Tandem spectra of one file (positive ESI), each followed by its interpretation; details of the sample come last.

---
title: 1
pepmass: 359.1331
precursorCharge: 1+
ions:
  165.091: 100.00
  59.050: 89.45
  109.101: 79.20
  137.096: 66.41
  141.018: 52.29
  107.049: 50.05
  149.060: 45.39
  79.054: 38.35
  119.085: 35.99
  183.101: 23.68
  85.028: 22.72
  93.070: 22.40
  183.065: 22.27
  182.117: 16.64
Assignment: Composition C16H23O9+; not identified further. Retention 1.9 min.
Peak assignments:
- 59.050 C3H7O+
- 79.054 C6H7+
- 85.028 C4H5O2+
- 93.070 C7H9+
- 107.049 C7H7O+
- 109.101 C8H13+
- 119.085 C9H11+
- 137.096 C9H13O+
- 141.018 C6H5O4+
- 149.060 C9H9O2+
- 165.091 C10H13O2+
- 183.065 C9H11O4+
- 183.101 C10H15O3+

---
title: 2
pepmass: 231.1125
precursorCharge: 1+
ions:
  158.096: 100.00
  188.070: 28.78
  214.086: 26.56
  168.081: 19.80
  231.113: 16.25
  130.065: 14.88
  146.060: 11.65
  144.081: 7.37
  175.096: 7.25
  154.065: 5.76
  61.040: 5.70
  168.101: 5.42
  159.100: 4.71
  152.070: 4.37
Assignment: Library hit: Tetrahydroharman-3-carboxylic acid; C13H14N2O2; [M+H]+; CC1NC(C(=O)O)Cc2c1[nH]c1ccccc21. Regioisomers cannot be ruled out by MS2. (Harmala alkaloids). Retention 1.8 min.
Peak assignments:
- 130.065 C9H8N+ indolylmethyl (quinolinium)
- 144.081 C10H10N+ loss of C3H5NO2
- 146.060 C9H8NO+ loss of C4H7NO
- 154.065 C11H8N+ loss of C2H7NO2
- 158.096 C11H12N+ loss of C2H3NO2
- 168.081 C12H10N+ loss of CH5NO2
- 188.070 C11H10NO2+ loss of C2H5N
- 214.086 C13H12NO2+ loss of NH3
- 231.113 C13H15N2O2+ precursor

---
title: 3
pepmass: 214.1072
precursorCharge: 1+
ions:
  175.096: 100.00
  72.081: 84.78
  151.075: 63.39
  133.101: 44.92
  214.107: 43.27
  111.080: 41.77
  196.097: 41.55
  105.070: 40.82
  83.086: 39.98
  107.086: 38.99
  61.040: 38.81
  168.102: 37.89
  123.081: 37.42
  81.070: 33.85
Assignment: Composition C10H16NO4+; not identified further. Retention 1.9 min.
Peak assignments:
- 72.081 C4H10N+
- 81.070 C6H9+
- 83.086 C6H11+
- 105.070 C8H9+
- 107.086 C8H11+
- 111.080 C7H11O+
- 123.081 C8H11O+ loss of C2H5NO3
- 151.075 C9H11O2+ loss of CH5NO2
- 168.102 C9H14NO2+ loss of CH2O2
- 175.096 C8H15O4+ loss of C2HN
- 196.097 C10H14NO3+ loss of H2O
- 214.107 C10H16NO4+ precursor
Structure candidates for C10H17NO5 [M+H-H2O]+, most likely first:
- Suberyl glycine, O=C(O)CCCCCCC(=O)NCC(=O)O (0.30)
- something else (0.70)

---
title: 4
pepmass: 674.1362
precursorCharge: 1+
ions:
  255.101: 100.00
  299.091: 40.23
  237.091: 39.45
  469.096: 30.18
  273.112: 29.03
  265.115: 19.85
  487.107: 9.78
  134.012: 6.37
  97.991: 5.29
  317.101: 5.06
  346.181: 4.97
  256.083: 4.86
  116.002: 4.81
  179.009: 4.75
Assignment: Unassigned. Retention 1.8 min.

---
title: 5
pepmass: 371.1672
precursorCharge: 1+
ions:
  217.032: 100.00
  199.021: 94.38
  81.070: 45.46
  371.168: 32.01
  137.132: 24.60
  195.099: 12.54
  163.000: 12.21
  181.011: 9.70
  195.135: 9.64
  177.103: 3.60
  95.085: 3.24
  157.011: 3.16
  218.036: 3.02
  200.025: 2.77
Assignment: C16H28NaO8+; most likely C16H28O8 as [M+Na]+. No structure assigned. Retention 2.1 min.
Peak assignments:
- 81.070 C6H9+
- 137.132 C10H17+
- 181.011 C6H6NaO5+
- 195.099 C9H16NaO3+
- 195.135 C10H20NaO2+
- 199.021 C6H8NaO6+
- 217.032 C6H10NaO7+
- 371.168 C16H28NaO8+ precursor

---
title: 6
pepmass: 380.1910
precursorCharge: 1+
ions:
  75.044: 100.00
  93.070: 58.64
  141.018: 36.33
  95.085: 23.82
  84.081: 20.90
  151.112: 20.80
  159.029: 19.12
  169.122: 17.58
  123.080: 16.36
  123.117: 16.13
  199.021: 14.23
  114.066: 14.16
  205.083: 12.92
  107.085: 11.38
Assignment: Composition C16H30NO9+; not identified further. Retention 2.2 min.
Peak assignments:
- 75.044 C3H7O2+
- 93.070 C7H9+
- 95.085 C7H11+
- 107.085 C8H11+
- 123.080 C8H11O+
- 123.117 C9H15+
- 141.018 C6H5O4+
- 151.112 C10H15O+
- 159.029 C6H7O5+
- 169.122 C10H17O2+

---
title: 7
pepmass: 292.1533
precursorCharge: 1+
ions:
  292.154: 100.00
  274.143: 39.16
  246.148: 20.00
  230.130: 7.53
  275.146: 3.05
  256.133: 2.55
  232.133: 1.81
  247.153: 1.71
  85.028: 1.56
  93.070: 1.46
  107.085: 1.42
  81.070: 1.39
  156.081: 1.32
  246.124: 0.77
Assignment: C16H22NO4+; most likely C16H21NO4 as [M+H]+. No structure assigned. Retention 2.1 min.
Peak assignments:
- 230.130 C15H18O2+•
- 246.148 C15H20NO2+ loss of CH2O2
- 256.133 C16H18NO2+ loss of 2 H2O
- 274.143 C16H20NO3+ loss of H2O
- 292.154 C16H22NO4+ precursor
Structure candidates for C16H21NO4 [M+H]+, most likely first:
- O=C1CC2CC3C(=O)C4(O)N5CCCC13C4(C2)C(O)CC5 (0.21)
- O=C1C=C2C(O)(CCCN3CCC4=CCC(O)CC423)CO1 (0.04)
- something else (0.75)

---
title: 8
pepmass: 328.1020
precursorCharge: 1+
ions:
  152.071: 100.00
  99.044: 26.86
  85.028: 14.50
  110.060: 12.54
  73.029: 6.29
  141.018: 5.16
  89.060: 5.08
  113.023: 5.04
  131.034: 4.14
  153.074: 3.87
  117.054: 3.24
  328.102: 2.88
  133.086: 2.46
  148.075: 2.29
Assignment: [M+H]+ of C14H17NO8. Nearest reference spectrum Acetaminophen glucuronide, CC(=O)Nc1ccc(OC2OC(C(=O)O)C(O)C(O)C2O)cc1; the fit is partial, so an isomer is as likely. Retention 2.2 min.
Peak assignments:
- 73.029 C3H5O2+
- 85.028 C4H5O2+
- 110.060 C6H8NO+
- 113.023 C5H5O3+
- 131.034 C5H7O4+
- 141.018 C6H5O4+
- 152.071 C8H10NO2+
- 328.102 C14H18NO8+ precursor

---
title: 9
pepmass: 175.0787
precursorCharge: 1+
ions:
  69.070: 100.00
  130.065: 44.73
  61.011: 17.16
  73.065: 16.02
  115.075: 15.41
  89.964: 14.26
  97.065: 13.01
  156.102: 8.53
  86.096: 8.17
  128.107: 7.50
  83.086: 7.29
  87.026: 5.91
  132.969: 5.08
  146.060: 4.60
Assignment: Composition C8H15O2S+; not identified further. Another ion of the same compound would help confirm this. Retention 1.8 min.
Peak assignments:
- 61.011 C2H5S+
- 69.070 C5H9+
- 73.065 C4H9O+
- 83.086 C6H11+ loss of C2H4O2S
- 87.026 C4H7S+ loss of C4H8O2
- 97.065 C6H9O+ loss of C2H6OS
- 115.075 C6H11O2+ loss of C2H4S

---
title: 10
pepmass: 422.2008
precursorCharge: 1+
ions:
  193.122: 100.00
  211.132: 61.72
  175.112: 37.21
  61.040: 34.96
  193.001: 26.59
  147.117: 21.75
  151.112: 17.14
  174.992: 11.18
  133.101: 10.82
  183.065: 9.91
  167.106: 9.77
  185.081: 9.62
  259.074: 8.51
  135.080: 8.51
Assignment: Composition C18H32NO10+; not identified further. Retention 1.8 min.
Peak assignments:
- 133.101 C10H13+
- 135.080 C9H11O+
- 147.117 C11H15+
- 151.112 C10H15O+
- 167.106 C10H15O2+
- 175.112 C12H15O+
- 183.065 C9H11O4+
- 185.081 C9H13O4+
- 193.122 C12H17O2+
- 211.132 C12H19O3+

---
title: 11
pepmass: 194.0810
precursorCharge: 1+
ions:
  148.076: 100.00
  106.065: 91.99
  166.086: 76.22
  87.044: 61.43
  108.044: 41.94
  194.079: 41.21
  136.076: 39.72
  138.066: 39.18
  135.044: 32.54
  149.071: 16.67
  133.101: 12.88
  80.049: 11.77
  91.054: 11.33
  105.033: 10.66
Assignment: C10H12NO3+; most likely C10H11NO3 as [M+H]+. No structure assigned. Retention 2.0 min.
Peak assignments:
- 80.049 C5H6N+
- 87.044 C4H7O2+
- 91.054 C7H7+
- 105.033 C7H5O+ loss of C3H7NO2
- 106.065 C7H8N+ loss of C3H4O3
- 108.044 C6H6NO+ loss of C4H6O2
- 135.044 C8H7O2+ loss of C2H5NO
- 136.076 C8H10NO+ loss of C2H2O2
- 148.076 C9H10NO+ loss of CH2O2
- 166.086 C9H12NO2+ loss of CO
- 194.079 C10H12NO3+ precursor
Structure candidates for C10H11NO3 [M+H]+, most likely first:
- actarit, CC(=O)Nc1ccc(CC(=O)O)cc1 (0.27)
- N-acetyl-alpha-phenylglycine, CC(=O)NC(C(=O)O)c1ccccc1 (0.11)
- something else (0.62)

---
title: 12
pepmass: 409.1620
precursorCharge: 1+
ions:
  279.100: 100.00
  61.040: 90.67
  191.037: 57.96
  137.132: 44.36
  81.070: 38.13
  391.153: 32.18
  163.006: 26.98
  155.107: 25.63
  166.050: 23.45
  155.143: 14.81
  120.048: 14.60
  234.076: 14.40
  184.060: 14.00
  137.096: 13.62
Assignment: C16H29N2O8S+; most likely C16H28N2O8S as [M+H]+. No structure assigned. Retention 2.1 min.
Peak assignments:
- 81.070 C6H9+
- 120.048 C4H10NOS+
- 137.096 C9H13O+
- 137.132 C10H17+
- 155.107 C9H15O2+
- 155.143 C10H19O+
- 163.006 C5H7O4S+
- 166.050 C8H8NO3+
- 184.060 C8H10NO4+
- 191.037 C7H11O4S+
- 279.100 C10H19N2O5S+
- 391.153 C16H27N2O7S+ loss of H2O

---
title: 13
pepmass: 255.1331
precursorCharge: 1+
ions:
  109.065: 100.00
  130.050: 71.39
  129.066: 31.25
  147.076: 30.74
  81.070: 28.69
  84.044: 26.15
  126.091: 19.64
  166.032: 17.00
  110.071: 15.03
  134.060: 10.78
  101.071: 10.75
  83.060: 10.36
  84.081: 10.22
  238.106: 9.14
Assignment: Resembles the [M+H]+ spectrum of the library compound (CCCCC=CC(=O)NC(CCC(N)=O)C(=O)O, m/z 257.1496); the precursor differs by -H2. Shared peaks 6, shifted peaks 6. Formula C12H18N2O4, [M+H]+. The scaffold is a hypothesis. Retention 1.9 min.
Peak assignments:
- 81.070 C6H9+
- 83.060 C4H7N2+
- 84.044 C4H6NO+
- 101.071 C4H9N2O+
- 109.065 C7H9O+
- 126.091 C7H12NO+
- 129.066 C5H9N2O2+
- 130.050 C5H8NO3+
- 147.076 C5H11N2O3+
- 238.106 C12H16NO4+ loss of NH3

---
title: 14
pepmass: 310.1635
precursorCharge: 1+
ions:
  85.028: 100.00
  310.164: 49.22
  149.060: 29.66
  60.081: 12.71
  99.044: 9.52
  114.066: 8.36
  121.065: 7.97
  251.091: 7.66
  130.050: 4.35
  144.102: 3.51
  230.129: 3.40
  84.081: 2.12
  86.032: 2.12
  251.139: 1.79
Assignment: Composition C16H24NO5+; not identified further. Retention 2.2 min.
Peak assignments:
- 60.081 C3H10N+
- 85.028 C4H5O2+
- 99.044 C5H7O2+
- 121.065 C8H9O+
- 130.050 C5H8NO3+
- 149.060 C9H9O2+
- 251.091 C13H15O5+ loss of C3H9N
- 310.164 C16H24NO5+ precursor

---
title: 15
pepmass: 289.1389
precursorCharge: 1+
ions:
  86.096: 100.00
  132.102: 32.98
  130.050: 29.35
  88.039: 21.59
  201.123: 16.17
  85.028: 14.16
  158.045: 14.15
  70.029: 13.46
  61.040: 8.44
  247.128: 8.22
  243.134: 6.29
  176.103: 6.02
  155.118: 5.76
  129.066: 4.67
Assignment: C12H21N2O6+; most likely C12H20N2O6 as [M+H]+. No structure assigned. Likely class: Carboxylic acids and derivatives. Retention 1.9 min.
Peak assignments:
- 70.029 C3H4NO+
- 85.028 C4H5O2+
- 86.096 C5H12N+
- 88.039 C3H6NO2+
- 129.066 C5H9N2O2+
- 130.050 C5H8NO3+
- 132.102 C6H14NO2+
- 155.118 C8H15N2O+
- 158.045 C6H8NO4+
- 201.123 C9H17N2O3+ loss of C3H4O3
- 243.134 C11H19N2O4+ loss of CH2O2
- 247.128 C10H19N2O5+ loss of C2H2O

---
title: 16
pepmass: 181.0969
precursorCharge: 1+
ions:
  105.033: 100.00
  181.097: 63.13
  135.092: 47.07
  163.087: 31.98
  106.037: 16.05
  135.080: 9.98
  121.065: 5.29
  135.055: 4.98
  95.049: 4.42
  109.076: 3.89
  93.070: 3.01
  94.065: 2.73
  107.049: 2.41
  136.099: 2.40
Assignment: Composition C9H13N2O2+; not identified further. Retention 2.0 min.
Peak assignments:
- 95.049 C6H7O+ loss of C3H6N2O
- 105.033 C7H5O+ loss of C2H8N2O
- 121.065 C8H9O+ loss of CH4N2O
- 135.055 C7H7N2O+ loss of C2H6O
- 135.092 C8H11N2+ loss of CH2O2
- 163.087 C9H11N2O+ loss of H2O
- 181.097 C9H13N2O2+ precursor

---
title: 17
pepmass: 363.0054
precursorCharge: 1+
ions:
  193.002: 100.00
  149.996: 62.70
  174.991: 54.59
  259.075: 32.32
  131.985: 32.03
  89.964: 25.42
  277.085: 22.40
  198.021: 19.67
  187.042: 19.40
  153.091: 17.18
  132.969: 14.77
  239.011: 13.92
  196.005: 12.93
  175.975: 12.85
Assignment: Not annotated. Retention 1.8 min.

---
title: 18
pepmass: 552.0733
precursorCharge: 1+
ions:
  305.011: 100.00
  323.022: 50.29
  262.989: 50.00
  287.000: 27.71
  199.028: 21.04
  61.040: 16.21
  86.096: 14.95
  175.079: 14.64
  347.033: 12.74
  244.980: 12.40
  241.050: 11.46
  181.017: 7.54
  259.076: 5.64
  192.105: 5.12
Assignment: Unknown. Retention 1.9 min.

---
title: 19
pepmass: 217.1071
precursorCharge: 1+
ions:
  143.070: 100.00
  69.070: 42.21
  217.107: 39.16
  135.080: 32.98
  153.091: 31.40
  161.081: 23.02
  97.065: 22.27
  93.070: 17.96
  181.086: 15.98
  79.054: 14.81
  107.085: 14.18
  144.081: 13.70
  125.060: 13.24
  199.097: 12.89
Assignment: Tentative composition C10H17O5+. Retention 1.9 min.
Peak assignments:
- 69.070 C5H9+
- 79.054 C6H7+
- 93.070 C7H9+
- 97.065 C6H9O+
- 107.085 C8H11+
- 125.060 C7H9O2+ loss of C3H8O3
- 135.080 C9H11O+ loss of CH6O4
- 143.070 C7H11O3+ loss of C3H6O2
- 153.091 C9H13O2+ loss of CH2O2 + H2O
- 161.081 C7H13O4+ loss of C3H4O
- 181.086 C10H13O3+ loss of 2 H2O
- 199.097 C10H15O4+ loss of H2O
- 217.107 C10H17O5+ precursor

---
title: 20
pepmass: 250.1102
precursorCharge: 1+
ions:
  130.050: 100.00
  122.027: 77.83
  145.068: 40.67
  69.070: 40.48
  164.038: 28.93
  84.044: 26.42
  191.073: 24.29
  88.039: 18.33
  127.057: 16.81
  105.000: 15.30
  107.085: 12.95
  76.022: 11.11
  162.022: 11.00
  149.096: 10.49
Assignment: C10H20NO4S+; most likely C10H19NO4S as [M+H]+. No structure assigned. Likely class: Carboxylic acids and derivatives. Retention 2.1 min.
Peak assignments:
- 69.070 C5H9+
- 76.022 C2H6NS+
- 84.044 C4H6NO+
- 88.039 C3H6NO2+
- 105.000 C3H5O2S+
- 107.085 C8H11+
- 122.027 C3H8NO2S+
- 127.057 C7H11S+
- 130.050 C5H8NO3+
- 145.068 C7H13OS+
- 149.096 C10H13O+
- 162.022 C5H8NO3S+ loss of C5H12O
- 164.038 C5H10NO3S+ loss of C5H10O
- 191.073 C8H15O3S+ loss of C2H5NO

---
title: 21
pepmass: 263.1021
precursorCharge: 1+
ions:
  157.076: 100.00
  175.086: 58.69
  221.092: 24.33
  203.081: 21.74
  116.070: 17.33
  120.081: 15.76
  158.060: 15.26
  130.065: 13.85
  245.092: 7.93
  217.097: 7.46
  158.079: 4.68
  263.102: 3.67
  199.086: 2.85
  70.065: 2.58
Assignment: C13H15N2O4+; most likely C13H14N2O4 as [M+H]+. No structure assigned. Likely class: Indoles and derivatives. Retention 1.9 min.
Peak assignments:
- 116.070 C5H10NO2+
- 120.081 C8H10N+
- 130.065 C9H8N+
- 157.076 C10H9N2+
- 158.060 C10H8NO+
- 175.086 C10H11N2O+ loss of C3H4O3
- 203.081 C11H11N2O2+ loss of C2H4O2
- 217.097 C12H13N2O2+ loss of CH2O2
- 221.092 C11H13N2O3+ loss of C2H2O
- 245.092 C13H13N2O3+ loss of H2O
- 263.102 C13H15N2O4+ precursor
Structure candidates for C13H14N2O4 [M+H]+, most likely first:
- CC(=O)N1C(C(=O)O)CC2(O)c3ccccc3NC12 (0.40)
- 2-acetamido-3-(2-oxo-1,3-dihydroindol-3-yl)propanoic acid, CC(=O)NC(CC1C(=O)Nc2ccccc21)C(=O)O (0.16)
- something else (0.44)

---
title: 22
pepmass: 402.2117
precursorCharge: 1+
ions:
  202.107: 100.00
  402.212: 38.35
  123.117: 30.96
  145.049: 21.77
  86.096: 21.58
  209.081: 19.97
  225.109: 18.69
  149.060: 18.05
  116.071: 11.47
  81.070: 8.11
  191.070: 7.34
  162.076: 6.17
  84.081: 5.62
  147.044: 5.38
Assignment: C19H32NO8+; most likely C19H31NO8 as [M+H]+. No structure assigned. Likely class: Carboxylic acids and derivatives. Retention 2.1 min.
Peak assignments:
- 81.070 C6H9+
- 84.081 C5H10N+
- 86.096 C5H12N+
- 116.071 C5H10NO2+
- 123.117 C9H15+
- 145.049 C6H9O4+
- 147.044 C9H7O2+
- 149.060 C9H9O2+
- 162.076 C6H12NO4+
- 191.070 C11H11O3+
- 202.107 C9H16NO4+
- 209.081 C11H13O4+
- 402.212 C19H32NO8+ precursor
Structure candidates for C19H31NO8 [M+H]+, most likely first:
- CC1(C)CC(OC(=O)CCC(=O)O)CC(C)(C)N1CCOC(=O)CCC(=O)O (in silico) (0.22)
- something else (0.78)

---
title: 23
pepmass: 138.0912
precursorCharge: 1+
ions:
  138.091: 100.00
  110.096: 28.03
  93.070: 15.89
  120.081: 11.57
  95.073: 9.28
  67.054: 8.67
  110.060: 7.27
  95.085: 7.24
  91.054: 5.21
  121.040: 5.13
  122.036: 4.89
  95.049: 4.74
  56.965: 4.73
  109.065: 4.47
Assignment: Composition C8H12NO+; not identified further. May be an in-source fragment. Retention 2.0 min.
Peak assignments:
- 67.054 C5H7+ loss of C3H5NO
- 91.054 C7H7+ loss of CH5NO
- 93.070 C7H9+ loss of CH3NO
- 95.049 C6H7O+ loss of C2H5N
- 95.085 C7H11+ loss of HNCO
- 109.065 C7H9O+ loss of CH3N
- 110.060 C6H8NO+ loss of C2H4
- 110.096 C7H12N+ loss of CO
- 120.081 C8H10N+ loss of H2O
- 138.091 C8H12NO+ precursor

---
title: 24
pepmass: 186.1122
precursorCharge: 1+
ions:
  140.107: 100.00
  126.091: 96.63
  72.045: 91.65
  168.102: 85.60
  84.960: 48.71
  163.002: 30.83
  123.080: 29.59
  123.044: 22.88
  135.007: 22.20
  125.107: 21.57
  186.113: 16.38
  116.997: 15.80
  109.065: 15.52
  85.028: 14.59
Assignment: Composition C9H16NO3+; not identified further. Retention 2.0 min.
Peak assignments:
- 72.045 C3H6NO+
- 85.028 C4H5O2+
- 109.065 C7H9O+ loss of C2H7NO2
- 123.044 C7H7O2+ loss of C2H9NO
- 123.080 C8H11O+ loss of CH5NO2
- 126.091 C7H12NO+ loss of C2H4O2
- 140.107 C8H14NO+ loss of CH2O2
- 168.102 C9H14NO2+ loss of H2O
- 186.113 C9H16NO3+ precursor

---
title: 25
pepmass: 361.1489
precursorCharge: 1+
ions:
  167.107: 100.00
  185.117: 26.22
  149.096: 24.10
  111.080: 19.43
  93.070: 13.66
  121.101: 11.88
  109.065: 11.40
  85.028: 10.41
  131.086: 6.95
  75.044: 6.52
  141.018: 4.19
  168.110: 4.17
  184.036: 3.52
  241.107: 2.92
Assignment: Composition C16H25O9+; not identified further. Retention 2.2 min.
Peak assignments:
- 75.044 C3H7O2+
- 85.028 C4H5O2+
- 93.070 C7H9+
- 109.065 C7H9O+
- 111.080 C7H11O+
- 121.101 C9H13+
- 131.086 C10H11+
- 141.018 C6H5O4+
- 149.096 C10H13O+
- 167.107 C10H15O2+
- 185.117 C10H17O3+

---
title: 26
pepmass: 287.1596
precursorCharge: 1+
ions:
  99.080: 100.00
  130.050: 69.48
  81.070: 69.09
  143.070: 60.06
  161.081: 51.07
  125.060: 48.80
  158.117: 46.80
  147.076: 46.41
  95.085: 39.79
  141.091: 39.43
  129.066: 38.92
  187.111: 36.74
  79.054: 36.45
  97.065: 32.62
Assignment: C13H23N2O5+; most likely C13H22N2O5 as [M+H]+. No structure assigned. Likely class: Carboxylic acids and derivatives. Retention 2.1 min.
Peak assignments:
- 79.054 C6H7+
- 81.070 C6H9+
- 95.085 C7H11+
- 97.065 C6H9O+
- 99.080 C6H11O+
- 125.060 C7H9O2+
- 129.066 C5H9N2O2+
- 130.050 C5H8NO3+
- 141.091 C8H13O2+
- 143.070 C7H11O3+
- 147.076 C5H11N2O3+
- 158.117 C8H16NO2+
- 161.081 C7H13O4+

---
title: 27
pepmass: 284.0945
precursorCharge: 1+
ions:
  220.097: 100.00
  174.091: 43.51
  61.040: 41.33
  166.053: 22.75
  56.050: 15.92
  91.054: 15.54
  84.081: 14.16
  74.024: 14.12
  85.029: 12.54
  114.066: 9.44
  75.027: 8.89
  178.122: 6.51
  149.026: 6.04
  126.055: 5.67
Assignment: C13H18NO4S+; most likely C13H17NO4S as [M+H]+. No structure assigned. Likely class: Carboxylic acids and derivatives. Retention 2.0 min.
Peak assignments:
- 56.050 C3H6N+
- 74.024 C2H4NO2+
- 75.027 C3H7S+
- 84.081 C5H10N+
- 85.029 C4H5O2+
- 91.054 C7H7+
- 126.055 C6H8NO2+
- 166.053 C5H12NO3S+
- 174.091 C11H12NO+
- 178.122 C11H16NO+
- 220.097 C12H14NO3+ loss of CH4OS
Structure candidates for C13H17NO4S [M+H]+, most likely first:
- 4-methylsulfinyl-2-[(2-phenylacetyl)amino]butanoic acid, CS(=O)CCC(NC(=O)Cc1ccccc1)C(=O)O (in silico) (0.22)
- something else (0.78)

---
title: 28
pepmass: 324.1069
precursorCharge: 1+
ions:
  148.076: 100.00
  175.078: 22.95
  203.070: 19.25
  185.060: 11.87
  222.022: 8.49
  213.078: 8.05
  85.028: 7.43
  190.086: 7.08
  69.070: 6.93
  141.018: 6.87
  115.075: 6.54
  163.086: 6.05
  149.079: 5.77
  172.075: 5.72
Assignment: C15H18NO7+; most likely C15H17NO7 as [M+H]+. No structure assigned. Likely class: Organooxygen compounds. Retention 2.0 min.
Peak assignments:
- 69.070 C5H9+
- 85.028 C4H5O2+
- 115.075 C6H11O2+
- 141.018 C6H5O4+
- 148.076 C9H10NO+
- 172.075 C11H10NO+
- 185.060 C12H9O2+
- 190.086 C11H12NO2+
- 203.070 C12H11O3+

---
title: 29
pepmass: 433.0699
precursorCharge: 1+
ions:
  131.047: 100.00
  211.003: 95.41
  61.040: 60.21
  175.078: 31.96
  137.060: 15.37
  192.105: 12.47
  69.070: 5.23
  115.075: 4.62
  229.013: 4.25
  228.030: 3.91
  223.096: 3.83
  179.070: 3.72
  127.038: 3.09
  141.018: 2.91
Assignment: Unassigned. Retention 1.8 min.

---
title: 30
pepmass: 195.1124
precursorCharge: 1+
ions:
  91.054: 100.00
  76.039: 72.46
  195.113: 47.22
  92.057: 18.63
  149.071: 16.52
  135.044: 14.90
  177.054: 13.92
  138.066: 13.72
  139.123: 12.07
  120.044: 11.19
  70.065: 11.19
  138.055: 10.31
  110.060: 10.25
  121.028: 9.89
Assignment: Composition C10H15N2O2+; not identified further. Retention 1.8 min.
Peak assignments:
- 70.065 C4H8N+
- 76.039 C2H6NO2+
- 91.054 C7H7+
- 110.060 C6H8NO+ loss of C4H7NO
- 120.044 C7H6NO+ loss of C3H9NO
- 121.028 C7H5O2+ loss of C3H10N2
- 135.044 C8H7O2+ loss of C2H8N2
- 138.055 C7H8NO2+ loss of C3H7N
- 139.123 C8H15N2+ loss of C2O2
- 149.071 C8H9N2O+ loss of C2H6O
- 195.113 C10H15N2O2+ precursor

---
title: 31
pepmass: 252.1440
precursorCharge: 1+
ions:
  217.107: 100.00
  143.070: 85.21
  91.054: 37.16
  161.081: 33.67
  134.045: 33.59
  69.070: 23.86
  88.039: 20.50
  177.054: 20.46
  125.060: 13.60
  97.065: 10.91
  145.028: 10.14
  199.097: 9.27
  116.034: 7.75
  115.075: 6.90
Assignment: Composition C10H22NO6+; not identified further. Retention 2.0 min.
Peak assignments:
- 69.070 C5H9+
- 91.054 C7H7+
- 97.065 C6H9O+
- 115.075 C6H11O2+
- 125.060 C7H9O2+
- 143.070 C7H11O3+
- 161.081 C7H13O4+ loss of C3H9NO2
- 199.097 C10H15O4+ loss of 2 H2O + NH3
- 217.107 C10H17O5+ loss of H2O + NH3

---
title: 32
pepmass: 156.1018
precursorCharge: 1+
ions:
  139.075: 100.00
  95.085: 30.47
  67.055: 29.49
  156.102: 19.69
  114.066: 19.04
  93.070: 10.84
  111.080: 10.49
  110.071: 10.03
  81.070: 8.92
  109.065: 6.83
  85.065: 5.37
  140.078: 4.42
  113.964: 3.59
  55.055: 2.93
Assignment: Composition C8H14NO2+; not identified further. Retention 2.0 min.
Peak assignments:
- 67.055 C5H7+ loss of C3H7NO2
- 81.070 C6H9+ loss of C2H5NO2
- 85.065 C5H9O+ loss of C3H5NO
- 93.070 C7H9+ loss of CH5NO2
- 95.085 C7H11+ loss of CH3NO2
- 109.065 C7H9O+ loss of CH5NO
- 111.080 C7H11O+ loss of CH3NO
- 139.075 C8H11O2+ loss of NH3
- 156.102 C8H14NO2+ precursor

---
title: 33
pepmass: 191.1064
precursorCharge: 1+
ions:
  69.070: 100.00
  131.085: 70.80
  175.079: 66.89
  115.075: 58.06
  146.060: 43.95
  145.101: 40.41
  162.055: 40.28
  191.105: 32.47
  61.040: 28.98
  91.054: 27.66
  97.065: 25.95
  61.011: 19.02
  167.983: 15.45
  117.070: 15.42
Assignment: Composition C12H15O2+; not identified further. Retention 1.8 min.
Peak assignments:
- 69.070 C5H9+
- 91.054 C7H7+
- 97.065 C6H9O+ loss of C6H6O
- 115.075 C6H11O2+ loss of C6H4
- 117.070 C9H9+ loss of C3H6O2
- 131.085 C10H11+ loss of C2H4O2
- 145.101 C11H13+ loss of CH2O2
- 191.105 C12H15O2+ precursor

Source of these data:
Species: Homo sapiens
MS platform: Q Exactive
Method: C18 RP-UHPLC, positive mode, Q Exactive
Material: urine
Dataset: IIN - Seed Urine Data
